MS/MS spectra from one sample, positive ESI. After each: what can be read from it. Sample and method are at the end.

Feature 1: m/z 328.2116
85.0283/80.9 <C4H5O2+>
107.0857/32.3 <C8H11+>
123.1172/15.3 <C9H15+>
139.1115/100.0 <C9H15O+ (C8H15NO4 lost)>
140.1133/15.3
144.1012/21.0 <C7H14NO2+ (C10H16O3 lost)>
149.0968/19.3 <C10H13O+ (C7H17NO4 lost)>
163.0756/16.3 <C10H11O2+ (C7H19NO3 lost)>
167.1068/97.9 <C10H15O2+ (C7H15NO3 lost)>
328.2112/60.1 <C17H30NO5+ (precursor)>
acylcarnitine; CAR 10:2;O; C17H29NO5; [M+H]+. The places of the oxygens and of any double bond are not determined. Retention 3.3 min.

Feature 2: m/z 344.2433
81.0690/19.5 <C6H9+>
85.0284/100.0 <C4H5O2+>
107.0870/28.3
123.1163/24.2 <C9H15+>
135.1169/37.7 <C10H15+>
144.1018/25.9 <C7H14NO2+>
147.1167/18.7 <C11H15+ (C7H19NO5 lost)>
153.1284/21.5
167.1061/18.8 <C10H15O2+ (C8H19NO3 lost)>
344.2431/56.8 <C18H34NO5+ (precursor)>
Fragments are those of a acylcarnitine. Mass fits CAR 11:1;O, C18H33NO5, as [M+H]+. Retention 3.5 min.

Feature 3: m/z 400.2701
85.0271/15.2
109.1015/15.2 <C8H13+>
119.0851/17.5 <C9H11+>
121.0639/20.4 <C8H9O+>
133.1017/30.6 <C10H13+>
135.1155/28.2 <C10H15+>
144.1017/25.0 <C7H14NO2+>
161.1313/26.2 <C12H17+>
179.1429/29.1 <C12H19O+>
400.2712/100.0 <C21H38NO6+ (precursor)>
acylcarnitine; CAR 14:2;O2; C21H37NO6; [M+H]+. Retention 4.3 min.

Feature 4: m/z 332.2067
85.0285/100.0 <C4H5O2+>
97.1009/16.1 <C7H13+>
125.0958/39.1 <C8H13O+>
144.1023/15.4 <C7H14NO2+ (C9H16O4 lost)>
171.1015/49.7 <C9H15O3+ (C7H15NO3 lost)>
189.1124/29.3 <C9H17O4+ (C7H13NO2 lost)>
209.0446/12.9
227.1281/12.4 <C12H19O4+ (C4H11NO2 lost)>
255.1219/12.0 <C13H19O5+ (C3H11NO lost)>
332.2060/36.8 <C16H30NO6+ (precursor)>
Fragments are those of a acylcarnitine. Mass fits CAR 9:1;O2, C16H29NO6, as [M+H]+. The places of the oxygens and of any double bond are not determined. Retention 3.0 min.

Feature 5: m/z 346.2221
85.0278/76.7 <C4H5O2+>
139.1100/24.8
144.1022/15.2 <C7H14NO2+>
169.0853/100.0 <C9H13O3+ (C8H19NO3 lost)>
170.0890/13.7
185.1192/16.8 <C13H15N+•>
203.1287/32.8
241.1434/26.1 <C13H21O4+ (C4H11NO2 lost)>
344.2446/26.2
346.2224/32.3 <C17H32NO6+ (precursor)>
Level 3: CAR 10:1;O2 | C17H31NO6 | [M+H]+. Retention 3.4 min.

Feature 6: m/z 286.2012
85.0285/100.0 <C4H5O2+>
97.1010/8.7 <C7H13+ (C8H15NO4 lost)>
125.0965/7.3 <C8H13O+ (C7H15NO3 lost)>
144.1021/5.6 <C7H14NO2+ (C8H14O2 lost)>
145.1017/6.1 <C11H13+ (C4H15NO4 lost)>
147.0810/7.5 <C10H11O+ (C5H17NO3 lost)>
211.1293/5.4
227.1268/15.4 <C12H19O4+ (C3H9N lost)>
286.2013/24.4 <C15H28NO4+ (precursor)>
acylcarnitine; CAR 8:1; C15H27NO4; [M+H]+. Retention 3.5 min.

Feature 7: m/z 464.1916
86.0966/6.5 <C5H12N+>
137.0596/21.5 <C8H9O2+>
175.0763/4.7
203.0698/100.0 <C12H11O3+>
204.0731/13.8
288.1595/82.4 <C17H22NO3+ (C6H8O6 lost)>
289.1619/15.2
290.1722/4.8
292.1902/20.5 <C17H26NO3+ (C6H4O6 lost)>
464.1889/4.9 <C23H30NO9+ (precursor)>
Likely formula C23H29NO9 ([M+H]+, ion C23H30NO9+). Class: Organooxygen compounds. Retention 3.9 min.
Chance of each structure for C23H29NO9 [M+H]+: 22% COc1cc(C=CC=CC(=O)N2CCCCC2)ccc1OC1OC(C(=O)O)C(O)C(O)C1O (in silico); 78% something else

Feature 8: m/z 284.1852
85.0283/100.0 <C4H5O2+ (C11H21NO2 lost)>
86.0320/6.9
95.0850/17.1 <C7H11+ (C8H15NO4 lost)>
123.0792/7.4 <C8H11O+ (C7H15NO3 lost)>
144.1012/9.7 <C7H14NO2+ (C8H12O2 lost)>
183.1196/4.6
197.0800/5.6 <C10H13O4+ (C5H13N lost)>
225.1105/9.9 <C12H17O4+ (C3H9N lost)>
284.1851/10.6 <C15H26NO4+ (precursor)>
Fragments are those of a acylcarnitine. Mass fits CAR 8:2, C15H25NO4, as [M+H]+. Retention 3.2 min.

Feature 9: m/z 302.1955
85.0288/100.0 <C4H5O2+>
86.0964/19.8 <C5H12N+>
116.0702/29.6 <C5H10NO2+ (C10H18O3 lost)>
119.0842/17.2 <C9H11+ (C6H17NO5 lost)>
143.0848/17.0 <C11H11+ (C4H17NO5 lost)>
144.1005/33.9
147.0787/18.9
158.1176/38.5 <C8H16NO2+ (C7H12O3 lost)>
161.0955/36.3 <C11H13O+ (C4H15NO4 lost)>
302.1953/54.3 <C15H28NO5+ (precursor)>
Lipid: CAR 8:1;O (C15H27NO5, [M+H]+). Retention 3.3 min.

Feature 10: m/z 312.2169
67.0545/5.9 <C5H7+>
81.0694/7.0 <C6H9+>
85.0284/100.0 <C4H5O2+>
109.1006/29.1 <C8H13+>
123.1175/6.3 <C9H15+ (C8H15NO4 lost)>
133.1015/6.2 <C10H13+ (C7H17NO4 lost)>
144.1012/17.0 <C7H14NO2+ (C10H16O2 lost)>
151.1117/6.4 <C10H15O+ (C7H15NO3 lost)>
253.1431/13.9 <C14H21O4+ (C3H9N lost)>
312.2172/26.0 <C17H30NO4+ (precursor)>
[M+H]+ of CAR 10:2, C17H29NO4 (rule-based lipid annotation). The chain is known only by its carbons and double bonds. Retention 4.2 min.

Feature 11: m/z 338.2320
79.0541/8.9 <C6H7+>
85.0282/100.0 <C4H5O2+>
107.0857/9.2 <C8H11+>
144.1015/13.1 <C7H14NO2+ (C12H18O2 lost)>
149.1318/26.0 <C11H17+ (C8H15NO4 lost)>
157.0502/8.2 <C7H9O4+ (C12H23N lost)>
177.1269/11.7 <C12H17O+ (C7H15NO3 lost)>
279.1592/47.9 <C16H23O4+ (C3H9N lost)>
280.1616/8.2
338.2322/40.2 <C19H32NO4+ (precursor)>
CAR 12:3, C19H31NO4, [M+H]+; acylcarnitine by its class-specific fragments. Retention 4.5 min.

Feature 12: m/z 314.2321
85.0282/100.0 <C4H5O2+>
109.1018/10.3 <C8H13+>
135.1161/17.3 <C10H15+ (C7H17NO4 lost)>
144.1010/10.5 <C7H14NO2+ (C10H18O2 lost)>
153.1282/7.1
171.1373/5.6 <C10H19O2+ (C7H13NO2 lost)>
207.1019/6.6
255.1587/15.9 <C14H23O4+ (C3H9N lost)>
312.2186/5.7
314.2326/39.0 <C17H32NO4+ (precursor)>
[M+H]+ of CAR 10:1, C17H31NO4 (rule-based lipid annotation). Retention 4.3 min.

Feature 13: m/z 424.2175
93.0693/9.0 <C7H9+>
99.0798/6.7 <C6H11O+>
107.0850/8.4 <C8H11+>
135.1165/13.7 <C10H15+>
141.0177/15.6 <C6H5O4+>
149.1321/100.0 <C11H17+>
150.1355/12.4
167.1432/19.5 <C11H19O+>
177.1271/14.4 <C12H17O+>
195.1373/23.8 <C12H19O2+>
Likely formula C18H30O10 ([M+NH4]+, ion C18H34NO10+). Retention 3.5 min.

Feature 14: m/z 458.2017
141.0173/7.0 <C6H5O4+>
151.0749/100.0 <C9H11O2+>
152.0784/10.7
247.1324/20.3 <C15H19O3+>
265.1438/4.6 <C15H21O4+ (C6H11NO6 lost)>
Likely formula C21H28O10 ([M+NH4]+, ion C21H32NO10+). Retention 3.7 min.
Chance of each structure for C21H28O10 [M+NH4]+: 45% gamma-CEHC glucuronide, Cc1c(OC2OC(C(=O)O)C(O)C(O)C2O)cc2c(c1C)OC(C)(CCC(=O)O)CC2; 55% something else

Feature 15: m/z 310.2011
79.0543/6.2 <C6H7+>
81.0698/10.6 <C6H9+>
85.0284/100.0 <C4H5O2+>
93.0698/5.1 <C7H9+>
105.0700/6.5 <C8H9+>
123.1161/5.1 <C9H15+ (C8H13NO4 lost)>
144.1015/12.3 <C7H14NO2+ (C10H14O2 lost)>
157.0495/9.3 <C7H9O4+ (C10H19N lost)>
251.1282/5.5 <C14H19O4+ (C3H9N lost)>
310.2008/11.8 <C17H28NO4+ (precursor)>
acylcarnitine; CAR 10:3; C17H27NO4; [M+H]+. Retention 3.9 min.

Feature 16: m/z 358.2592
85.0285/100.0 <C4H5O2+>
95.0848/25.9 <C7H11+>
109.0995/17.5
121.0646/16.5 <C8H9O+>
133.0999/20.2 <C10H13+>
135.1170/18.3 <C10H15+>
137.1326/26.1 <C10H17+>
144.1024/19.6 <C7H14NO2+>
163.1133/27.7
358.2592/72.7 <C19H36NO5+ (precursor)>
Fragments are those of a acylcarnitine. Mass fits CAR 12:1;O, C19H35NO5, as [M+H]+. Retention 4.1 min.

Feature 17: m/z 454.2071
86.0963/17.3 <C5H12N+>
149.0588/4.3 <C9H9O2+>
151.0748/5.4 <C9H11O2+>
168.1382/4.8 <C10H18NO+>
278.1749/100.0 <C16H24NO3+ (C6H8O6 lost)>
279.1787/19.9
Likely formula C22H31NO9 ([M+H]+, ion C22H32NO9+). Class: Organooxygen compounds. Retention 3.9 min.
Chance of each structure for C22H31NO9 [M+H]+: 12% O=C(O)C1OC(Oc2cc(CCCCC(=O)N3CCCCC3)ccc2O)C(O)C(O)C1O (in silico); 10% O=C(O)C1OC(Oc2ccc(CCCCC(=O)N3CCCCC3)cc2O)C(O)C(O)C1O (in silico); 78% something else

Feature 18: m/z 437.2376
95.0850/23.5 <C7H11+>
109.1005/23.2 <C8H13+>
123.1162/16.6 <C9H15+>
141.0176/14.0 <C6H5O4+>
179.1785/18.0 <C13H23+>
189.1633/34.8 <C14H21+>
197.1898/100.0 <C13H25O+>
198.1931/19.1
207.1736/43.1 <C14H23O+>
225.1842/46.6 <C14H25O2+>
Likely formula C20H36O10 ([M+H]+, ion C20H37O10+). Class: Fatty Acyls. Retention 4.4 min.

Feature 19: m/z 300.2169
69.0704/4.6 <C5H9+>
85.0284/100.0 <C4H5O2+>
86.0321/4.9
111.1163/8.8 <C8H15+ (C8H15NO4 lost)>
139.1114/14.6 <C9H15O+ (C7H15NO3 lost)>
144.1017/12.1 <C7H14NO2+ (C9H16O2 lost)>
171.0639/4.2 <C8H11O4+ (C8H19N lost)>
241.1440/14.6 <C13H21O4+ (C3H9N lost)>
300.2168/15.1 <C16H30NO4+ (precursor)>
Fragments are those of a acylcarnitine. Mass fits CAR 9:1, C16H29NO4, as [M+H]+. Retention 3.9 min.

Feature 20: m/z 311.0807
85.0290/18.0
92.0493/30.5 <C6H6N+>
108.0439/39.8 <C6H6NO+>
154.0603/12.3 <C6H8N3O2+ (C6H7NO2S lost)>
156.0110/39.7 <C6H6NO2S+ (C6H9N3O2 lost)>
156.0758/100.0 <C6H10N3O2+ (C6H5NO2S lost)>
173.0570/12.0 <C9H7N3O+•>
218.0231/10.2 <C6H8N3O4S+ (C6H7N lost)>
245.1017/17.1 <C12H13N4O2+ (H2O2S lost)>
311.0768/12.9 <C12H15N4O4S+ (precursor)>
Level 3: C12H14N4O4S | [M+H]+ | Sulfadimethoxine or isomer | COc1cc(NS(=O)(=O)c2ccc(N)cc2)nc(OC)n1 The isomer Sulfadoxine (COc1ncnc(NS(=O)(=O)c2ccc(N)cc2)c1OC) fits about as well. Retention 3.7 min.

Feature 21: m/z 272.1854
83.0860/6.3 <C6H11+ (C8H15NO4 lost)>
85.0280/100.0 <C4H5O2+ (C10H21NO2 lost)>
86.0320/4.6
132.0887/4.2
144.1026/5.3 <C7H14NO2+ (C7H12O2 lost)>
213.1120/20.3 <C11H17O4+ (C3H9N lost)>
226.0857/4.9
272.1856/17.7 <C14H26NO4+ (precursor)>
Lipid: CAR 7:1 (C14H25NO4, [M+H]+). Retention 3.0 min.

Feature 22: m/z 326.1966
85.0282/49.6 <C4H5O2+>
86.0306/4.3
144.1002/8.7
165.0907/86.1 <C10H13O2+ (C7H15NO3 lost)>
166.0943/6.9
183.1015/100.0 <C10H15O3+ (C7H13NO2 lost)>
184.1048/9.3
267.1232/14.1 <C14H19O5+ (C3H9N lost)>
326.1966/8.5 <C17H28NO5+ (precursor)>
acylcarnitine; CAR 10:3;O; C17H27NO5; [M+H]+. Retention 4.2 min.

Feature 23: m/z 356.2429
85.0286/69.6 <C4H5O2+>
86.0963/27.4 <C5H12N+>
112.0744/20.2 <C6H10NO+>
127.0987/20.5
144.1025/18.7 <C7H14NO2+>
153.1265/34.1 <C10H17O+>
168.1384/18.7 <C10H18NO+ (C9H16O4 lost)>
278.1755/100.0 <C16H24NO3+ (C3H10O2 lost)>
279.1769/17.7
356.2416/36.9 <C19H34NO5+ (precursor)>
Fragments are those of a acylcarnitine. Mass fits CAR 12:2;O, C19H33NO5, as [M+H]+. Retention 3.9 min.

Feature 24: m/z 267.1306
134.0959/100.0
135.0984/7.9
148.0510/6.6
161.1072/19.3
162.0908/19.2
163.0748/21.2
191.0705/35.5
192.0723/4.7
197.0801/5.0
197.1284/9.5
Not annotated. Retention 3.2 min.

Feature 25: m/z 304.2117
85.0282/100.0 <C4H5O2+>
86.0317/4.7
103.0392/5.1 <C4H7O3+>
125.0954/7.1 <C8H13O+ (C7H17NO4 lost)>
144.1014/19.5 <C7H14NO2+ (C8H16O3 lost)>
145.0487/11.8 <C6H9O4+ (C9H21NO lost)>
227.1272/6.0 <C12H19O4+ (C3H11NO lost)>
304.2119/33.7 <C15H30NO5+ (precursor)>
acylcarnitine; CAR 8:0;O; C15H29NO5; [M+H]+. Retention 3.2 min.

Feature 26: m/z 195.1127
105.0329/4.1 <C7H5O+ (C3H10N2O lost)>
107.0600/8.2 <C6H7N2+ (C4H8O2 lost)>
121.0754/17.1 <C7H9N2+ (C3H6O2 lost)>
122.0828/16.0 <C7H10N2+•>
123.0908/25.9 <C7H11N2+ (C3H4O2 lost)>
135.0906/9.4 <C8H11N2+ (C2H4O2 lost)>
136.0982/9.3
149.1072/100.0 <C9H13N2+ (CH2O2 lost)>
150.1107/5.3
Composition C10H15N2O2+; not identified further. Class: Diazines. Retention 2.7 min.

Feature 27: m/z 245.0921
115.0538/26.0 <C9H7+ (C4H6N2O3 lost)>
142.0648/20.2 <C10H8N+ (C3H5NO3 lost)>
170.0597/100.0 <C11H8NO+ (C2H5NO2 lost)>
171.0627/11.3
Likely formula C13H12N2O3 ([M+H]+, ion C13H13N2O3+). Retention 3.4 min.
Chance of each structure for C13H12N2O3 [M+H]+: 30% Indolyl-3-acryloylglycine, O=C(O)CNC(=O)C=Cc1c[nH]c2ccccc12; 18% 2-[3-(1H-indol-2-yl)prop-2-enoylamino]acetic acid, O=C(O)CNC(=O)C=Cc1cc2ccccc2[nH]1; 52% something else

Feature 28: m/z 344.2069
85.0283/100.0 <C4H5O2+>
95.0852/45.2 <C7H11+>
137.0954/37.7 <C9H13O+>
144.1020/23.2 <C7H14NO2+>
147.0800/25.3 <C10H11O+ (C7H19NO5 lost)>
151.0763/23.2
165.0911/30.3 <C10H13O2+ (C7H17NO4 lost)>
167.1157/24.6
239.1282/57.0 <C13H19O4+ (C4H11NO2 lost)>
344.2063/47.1 <C17H30NO6+ (precursor)>
[M+H]+ of CAR 10:2;O2, C17H29NO6 (rule-based lipid annotation). Retention 3.2 min.

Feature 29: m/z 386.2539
85.0284/100.0 <C4H5O2+>
95.0850/16.1 <C7H11+>
144.1015/19.9 <C7H14NO2+>
161.1329/39.2 <C12H17+>
171.1172/11.3 <C13H15+>
179.1426/21.3 <C12H19O+>
189.1264/15.4 <C13H17O+ (C7H19NO5 lost)>
207.1380/18.9 <C13H19O2+ (C7H17NO4 lost)>
281.1729/30.5 <C16H25O4+ (C4H11NO2 lost)>
386.2546/69.6 <C20H36NO6+ (precursor)>
[M+H]+ of CAR 13:2;O2, C20H35NO6 (rule-based lipid annotation). Retention 4.2 min.

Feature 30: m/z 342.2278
85.0286/100.0 <C4H5O2+>
95.0852/37.0 <C7H11+>
121.0999/27.9 <C9H13+>
135.1164/36.6 <C10H15+>
139.1105/29.5 <C9H15O+>
144.1014/32.7 <C7H14NO2+ (C11H18O3 lost)>
145.1009/26.5 <C11H13+ (C7H19NO5 lost)>
163.1113/28.1 <C11H15O+ (C7H17NO4 lost)>
169.0848/36.2 <C9H13O3+ (C9H19NO2 lost)>
342.2276/73.3 <C18H32NO5+ (precursor)>
[M+H]+ of CAR 11:2;O, C18H31NO5 (rule-based lipid annotation). Retention 3.4 min.

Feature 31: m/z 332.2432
85.0289/100.0 <C4H5O2+>
105.0697/13.3 <C8H9+>
119.0853/9.6 <C9H11+>
135.1167/14.2 <C10H15+ (C7H19NO5 lost)>
144.1006/14.6 <C7H14NO2+ (C10H20O3 lost)>
145.0488/13.2 <C6H9O4+ (C11H25NO lost)>
145.1018/22.3 <C11H13+ (C6H21NO5 lost)>
149.0585/10.7 <C9H9O2+ (C8H25NO3 lost)>
259.1338/16.8
332.2412/43.5 <C17H34NO5+ (precursor)>
Lipid: CAR 10:0;O (C17H33NO5, [M+H]+). Retention 4.1 min.

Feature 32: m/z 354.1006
123.0431/12.2 <C7H7O2+>
133.0641/6.9 <C9H9O+>
147.0435/12.5 <C9H7O2+>
152.1059/10.9 <C9H14NO+>
161.0595/19.6 <C10H9O2+ (C6H11NO4S lost)>
171.0451/7.3
189.0543/100.0 <C11H9O3+ (C5H11NO3S lost)>
190.0574/12.5
274.1441/67.2 <C16H20NO3+ (SO3 lost)>
275.1476/9.3
Likely formula C16H19NO6S ([M+H]+, ion C16H20NO6S+). Retention 4.0 min.
Chance of each structure for C16H19NO6S [M+H]+: 8% O=C(C=CC=Cc1ccc(O)c(OS(=O)(=O)O)c1)N1CCCCC1 (in silico); 7% O=C(C=CC=Cc1ccc(OS(=O)(=O)O)c(O)c1)N1CCCCC1 (in silico); 85% something else

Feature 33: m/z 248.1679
69.0702/25.2 <C5H9+ (C7H17NO2S lost)>
83.0855/15.8 <C6H11+ (C6H15NO2S lost)>
93.0701/32.0 <C7H9+ (C5H17NO2S lost)>
95.0853/21.4 <C7H11+ (C5H15NO2S lost)>
97.0645/36.5 <C6H9O+ (C6H17NOS lost)>
107.0856/46.6 <C8H11+ (C4H15NO2S lost)>
109.1006/20.7 <C8H13+ (C4H13NO2S lost)>
111.0803/13.4 <C7H11O+ (C5H15NOS lost)>
135.1166/100.0 <C10H15+ (C2H11NO2S lost)>
153.1273/53.1 <C10H17O+ (C2H9NOS lost)>
Composition C12H26NO2S+; not identified further. This ion alone may not settle the call. Retention 4.3 min.

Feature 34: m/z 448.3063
159.1165/32.0 <C12H15+>
161.1320/32.0 <C12H17+>
199.1479/42.6 <C15H19+>
209.1198/55.6 <C15H15N+•>
213.1636/47.6 <C16H21+>
227.1423/42.4 <C16H19O+>
239.1784/33.0 <C18H23+>
319.2410/70.4 <C24H31+ (C2H11NO5 lost)>
337.2531/91.9 <C24H33O+ (C2H9NO4 lost)>
412.2847/100.0 <C26H38NO3+ (2 H2O lost)>
Composition C26H42NO5+; not identified further. Retention 4.7 min.

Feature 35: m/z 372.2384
81.0697/19.7 <C6H9+>
85.0282/27.4 <C4H5O2+>
95.0854/18.2 <C7H11+>
109.1019/21.2 <C8H13+>
133.1018/30.6 <C10H13+>
135.1164/20.3 <C10H15+>
144.1020/24.3 <C7H14NO2+>
147.1187/14.0
151.1111/29.6 <C10H15O+>
372.2383/100.0 <C19H34NO6+ (precursor)>
acylcarnitine; CAR 12:2;O2; C19H33NO6; [M+H]+. Only the carbons, unsaturation and extra oxygens of the chain are known. Retention 3.8 min.

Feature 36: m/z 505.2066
141.0177/11.8 <C6H5O4+>
147.0437/18.6 <C9H7O2+>
213.0907/9.7 <C14H13O2+>
293.1537/24.0 <C20H21O2+>
294.1574/5.2
311.1644/12.2 <C20H23O3+ (C6H10O7 lost)>
312.1686/4.2
329.1748/100.0 <C20H25O4+ (C6H8O6 lost)>
330.1777/20.5
Likely formula C26H32O10 ([M+H]+, ion C26H33O10+). Retention 3.9 min.

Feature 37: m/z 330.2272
81.0702/9.2 <C6H9+>
85.0283/100.0 <C4H5O2+>
123.1163/10.7 <C9H15+>
133.1009/5.3 <C10H13+ (C7H19NO5 lost)>
141.1273/24.3 <C9H17O+ (C8H15NO4 lost)>
144.1011/12.6 <C7H14NO2+ (C10H18O3 lost)>
151.1105/6.2 <C10H15O+ (C7H17NO4 lost)>
157.0492/9.1 <C7H9O4+ (C10H23NO lost)>
253.1439/16.1 <C14H21O4+ (C3H11NO lost)>
330.2274/21.6 <C17H32NO5+ (precursor)>
[M+H]+ of CAR 10:1;O, C17H31NO5 (rule-based lipid annotation). Retention 3.6 min.

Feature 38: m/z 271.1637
84.0443/47.2 <C4H6NO+ (C9H17NO3 lost)>
85.0287/7.0 <C4H5O2+ (C9H18N2O2 lost)>
97.1010/4.7 <C7H13+ (C6H10N2O4 lost)>
101.0703/5.1 <C4H9N2O+ (C9H14O3 lost)>
125.0966/6.2 <C8H13O+ (C5H10N2O3 lost)>
129.0669/10.2
130.0499/100.0 <C5H8NO3+ (C8H15NO lost)>
142.1216/4.6 <C8H16NO+ (C5H7NO3 lost)>
147.0766/16.5 <C5H11N2O3+ (C8H12O lost)>
Likely formula C13H22N2O4 ([M+H]+, ion C13H23N2O4+). Retention 3.3 min.

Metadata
Species: Homo sapiens
Mass spectrometer: maXis
Treatment: storage in freezer for 3 months
Material: urine
Project: Urine Storage Study 5.16.22
Keywords: Human, Urine, Metabolomics, Storage Study
